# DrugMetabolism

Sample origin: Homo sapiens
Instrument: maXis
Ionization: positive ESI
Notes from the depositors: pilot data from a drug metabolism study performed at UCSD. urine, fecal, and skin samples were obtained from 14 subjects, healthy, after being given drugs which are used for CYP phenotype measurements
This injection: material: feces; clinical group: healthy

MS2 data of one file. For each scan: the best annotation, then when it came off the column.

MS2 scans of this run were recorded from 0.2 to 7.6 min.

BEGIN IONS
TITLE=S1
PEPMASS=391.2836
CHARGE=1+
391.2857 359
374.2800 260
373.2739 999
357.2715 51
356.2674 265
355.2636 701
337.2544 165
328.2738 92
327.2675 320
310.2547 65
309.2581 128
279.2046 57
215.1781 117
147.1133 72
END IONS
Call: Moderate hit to 12-Ketolithocholic acid, CC(CCC(=O)O)C1CCC2C3CCC4CC(O)CCC4(C)C3CC(=O)C12C; C24H38O4 as [M+H]+. The formula is firmer than the structure. The isomer 3a,7k-chenodeoxy-cholic-acid (CC(CCC(=O)O)C1CCC2C3C(=O)CC4CC(O)CCC4(C)C3CCC12C) fits about as well. (Lipids and lipid-like molecules > Steroids and steroid derivatives). Retention time: 3.8 min.
Peak formulas, by exact mass: 391.2857: precursor; 373.2739: C24H37O3+; 355.2636: C24H35O2+; 337.2544: C24H33O+; 327.2675: C23H35O+; 309.2581: C23H33+; 215.1781: C16H23+

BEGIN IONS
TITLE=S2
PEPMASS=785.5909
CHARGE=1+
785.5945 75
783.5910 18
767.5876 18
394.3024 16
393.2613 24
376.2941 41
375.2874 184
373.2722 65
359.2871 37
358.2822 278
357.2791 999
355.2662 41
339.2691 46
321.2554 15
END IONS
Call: Ion formula C48H81O8+; adduct and structure open. Likely class: Steroids and steroid derivatives. (p = 0.99). Retention time: 4.1 min.
Peak formulas, by exact mass: 375.2874: C24H39O3+; 373.2722: C24H37O3+; 357.2791: C24H37O2+; 339.2691: C24H35O+
Chance of each structure for C24H40O4 [2M+H]+: Deoxycholic acid, CC(CCC(=O)O)C1CCC2C3CCC4CC(O)CCC4(C)C3CC(O)C12C (30%); none of these (70%)

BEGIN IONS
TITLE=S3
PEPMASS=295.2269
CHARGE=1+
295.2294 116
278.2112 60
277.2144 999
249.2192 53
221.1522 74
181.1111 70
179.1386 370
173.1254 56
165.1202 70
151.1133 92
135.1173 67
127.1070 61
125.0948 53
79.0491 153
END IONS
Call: Likely formula C18H30O3 ([M+H]+, ion C18H31O3+). (p = 0.97). Retention time: 4.5 min.
Peak formulas, by exact mass: 277.2144: C18H29O2+; 249.2192: C17H29O+; 221.1522: C14H21O2+; 135.1173: C10H15+; 125.0948: C8H13O+

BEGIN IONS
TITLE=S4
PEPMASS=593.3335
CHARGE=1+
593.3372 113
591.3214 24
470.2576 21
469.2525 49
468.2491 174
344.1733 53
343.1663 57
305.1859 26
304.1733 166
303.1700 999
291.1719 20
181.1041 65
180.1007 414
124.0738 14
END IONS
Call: Likely formula C33H44N4O6 ([M+H]+, ion C33H45N4O6+). Likely class: Tetrapyrroles and derivatives. (p = 0.98). Retention time: 3.8 min.
Peak formulas, by exact mass: 593.3372: precursor; 344.1733: C22H22N3O+; 180.1007: C10H14NO2+
Chance of each structure for C33H44N4O6 [M+H]+: Urobilinogen, CCC1=C(C)C(Cc2[nH]c(Cc3[nH]c(CC4NC(=O)C(C)=C4CC)c(C)c3CCC(=O)O)c(CCC(=O)O)c2C)NC1=O (47%); CCC1=C(C)C(Cc2[nH]c(Cc3[nH]c(CC4NC(=O)C(CC)=C4C)c(C)c3CCC(=O)O)c(CCC(=O)O)c2C)NC1=O (14%); none of these (39%)

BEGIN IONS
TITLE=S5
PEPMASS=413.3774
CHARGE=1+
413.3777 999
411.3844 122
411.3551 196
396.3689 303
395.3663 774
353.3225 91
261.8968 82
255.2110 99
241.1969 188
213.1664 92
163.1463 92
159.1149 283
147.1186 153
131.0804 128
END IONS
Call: Ion formula C29H49O+; adduct and structure open. Likely class: Steroids and steroid derivatives. (p = 0.97). Retention time: 6.0 min.
Peak formulas, by exact mass: 413.3777: precursor; 395.3663: C29H47+; 353.3225: C26H41+; 255.2110: C19H27+; 163.1463: C12H19+; 159.1149: C12H15+

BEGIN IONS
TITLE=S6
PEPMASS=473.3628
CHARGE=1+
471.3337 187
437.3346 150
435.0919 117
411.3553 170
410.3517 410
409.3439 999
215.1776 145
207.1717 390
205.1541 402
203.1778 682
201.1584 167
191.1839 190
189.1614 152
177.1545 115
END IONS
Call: Ion formula C30H49O4+; adduct and structure open. Likely class: Prenol lipids. (p = 0.98). Retention time: 4.5 min.
Peak formulas, by exact mass: 409.3439: C29H45O+; 215.1776: C16H23+; 207.1717: C14H23O+; 203.1778: C15H23+; 189.1614: C14H21+
Chance of each structure for C30H48O4 [M+H]+: Echinocystic acid, CC1(C)CCC2(C(=O)O)C(O)CC3(C)C(=CCC4C5(C)CCC(O)C(C)(C)C5CCC43C)C2C1 (10%); Maslinic acid, CC1(C)CCC2(C(=O)O)CCC3(C)C(=CCC4C5(C)CC(O)C(O)C(C)(C)C5CCC43C)C2C1 (6%); Corosolic acid, CC1CCC2(C(=O)O)CCC3(C)C(=CCC4C5(C)CC(O)C(O)C(C)(C)C5CCC43C)C2C1C (5%); none of these (79%)

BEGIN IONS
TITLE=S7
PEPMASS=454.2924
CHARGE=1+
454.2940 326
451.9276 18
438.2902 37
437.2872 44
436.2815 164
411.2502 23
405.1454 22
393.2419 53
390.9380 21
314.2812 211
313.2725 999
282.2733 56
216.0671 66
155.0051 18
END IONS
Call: Lipid: LPE 16:0 (C21H44NO7P, [M+H]+). The spectrum gives chain length, not branching or attachment site. Retention time: 4.3 min.
Peak formulas, by exact mass: 454.2940: precursor; 436.2815: C21H43NO6P+; 393.2419: C19H38O6P+; 313.2725: C19H37O3+

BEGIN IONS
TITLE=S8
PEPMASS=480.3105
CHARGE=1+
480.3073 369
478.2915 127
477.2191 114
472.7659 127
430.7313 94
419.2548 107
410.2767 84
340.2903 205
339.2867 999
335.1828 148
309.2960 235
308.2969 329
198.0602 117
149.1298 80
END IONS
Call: Level 3: LPE 18:1 | C23H46NO7P | [M+H]+. Retention time: 4.4 min.
Peak formulas, by exact mass: 480.3073: precursor; 419.2548: C21H40O6P+; 339.2867: C21H39O3+

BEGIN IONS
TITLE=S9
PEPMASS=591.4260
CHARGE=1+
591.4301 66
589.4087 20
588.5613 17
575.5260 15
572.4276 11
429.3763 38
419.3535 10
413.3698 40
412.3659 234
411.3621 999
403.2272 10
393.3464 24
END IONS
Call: Likely formula C35H58O7 ([M+H]+, ion C35H59O7+). (p = 0.94). Retention time: 5.2 min.
Peak formulas, by exact mass: 411.3621: C29H47O+
Chance of each structure for C35H58O7 [M+H]+: CCC(CCC(C)C1CCC2C3C(=O)C=C4CC(OC5OC(CO)C(O)C(O)C5O)CCC4(C)C3CCC12C)C(C)C (47%); none of these (53%)

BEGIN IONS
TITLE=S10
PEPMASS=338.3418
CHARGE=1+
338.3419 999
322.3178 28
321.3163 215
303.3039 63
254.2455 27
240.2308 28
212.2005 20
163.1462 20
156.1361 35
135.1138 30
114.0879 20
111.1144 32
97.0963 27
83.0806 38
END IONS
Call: Likely formula C22H43NO ([M+H]+, ion C22H44NO+). (p = 0.94). Retention time: 5.9 min.
Peak formulas, by exact mass: 338.3419: precursor; 321.3163: C22H41O+; 303.3039: C22H39+; 254.2455: C16H32NO+; 240.2308: C15H30NO+; 212.2005: C13H26NO+; 163.1462: C12H19+; 156.1361: C9H18NO+

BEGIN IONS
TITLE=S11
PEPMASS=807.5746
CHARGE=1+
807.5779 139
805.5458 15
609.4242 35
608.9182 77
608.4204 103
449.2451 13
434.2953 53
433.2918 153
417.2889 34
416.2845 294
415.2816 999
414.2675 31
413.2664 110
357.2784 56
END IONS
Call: Ion formula C48H80NaO8+; adduct and structure open. Likely class: Steroids and steroid derivatives. (p = 1.00). Retention time: 4.1 min.
